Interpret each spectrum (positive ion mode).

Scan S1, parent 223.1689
71.0498 = 28 = C4H7O+
81.0341 = 25 = C5H5O+
81.0705 = 89 = C6H9+
83.0861 = 33 = C6H11+
91.0547 = 30 = C7H7+
93.0703 = 29 = C7H9+
95.0496 = 35 = C6H7O+
95.0860 = 100 = C7H11+
105.0702 = 31 = C8H9+
107.0859 = 25 = C8H11+
109.1015 = 53 = C8H13+
119.0857 = 39 = C9H11+
121.1012 = 23 = C9H13+
133.1012 = 33 = C10H13+
155.0161 = 31
161.1324 = 34 = C12H17+
169.1012 = 28
179.1425 = 31 = C12H19O+
183.0919 = 30
189.1638 = 26
197.1900 = 53
207.1369 = 27
Result: Composition C14H23O2+; not identified further. Retention 10.6 min.
Structure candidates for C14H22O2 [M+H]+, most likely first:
  2,5-Di-tert-butylhydroquinone, CC(C)(C)c1cc(O)c(C(C)(C)C)cc1O: 0.40
  other: 0.60

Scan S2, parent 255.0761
181.0758 = 26 = C12H9N2+
209.0706 = 6 = C13H9N2O+
227.0813 = 100 = C13H11N2O2+
255.0761 = 71 = precursor
Result: C14H11N2O3+; most likely C14H10N2O3 as [M+H]+. No structure assigned. Retention 10.5 min.
Structure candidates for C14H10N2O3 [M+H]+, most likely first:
  9H-Pyrido(3,4-b)indole-3-carboxylic acid, 1-acetyl-, CC(=O)c1nc(C(=O)O)cc2c1[nH]c1ccccc12: 0.15
  O=C(O)c1cc2c([nH]c3ccccc32)c(C=CO)n1 (in silico): 0.05
  5-methyl-4-oxo-1H-1,10-phenanthroline-2-carboxylic acid, Cc1cc2cccnc2c2[nH]c(C(=O)O)cc(=O)c12: 0.03
  other: 0.77

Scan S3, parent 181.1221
79.0548 = 31 = C6H7+
81.0704 = 57 = C6H9+
83.0496 = 5 = C5H7O+
83.0860 = 5 = C6H11+
91.0546 = 8 = C7H7+
93.0703 = 48 = C7H9+
95.0859 = 12 = C7H11+
97.0652 = 6 = C6H9O+
105.0702 = 6 = C8H9+
107.0858 = 34 = C8H11+
116.9721 = 9
117.0701 = 5 = C9H9+
119.0857 = 12 = C9H11+
121.0651 = 7 = C8H9O+
121.1013 = 100 = C9H13+
123.0805 = 8 = C8H11O+
135.0807 = 6 = C9H11O+
135.1168 = 46 = C10H15+
145.1011 = 26 = C11H13+
163.1116 = 32 = C11H15O+
163.1481 = 6
181.1214 = 39 = precursor
Result: Composition C11H17O2+; not identified further. Retention 10.5 min.

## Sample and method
Instrument: Q Exactive
Sample: run type: medium control; medium: modified maltose-yeast extract-malt extract agar
Project: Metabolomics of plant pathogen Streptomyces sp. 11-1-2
Keywords: Streptomyces, Phytotoxin, Plant pathogen, metabolomics
MassIVE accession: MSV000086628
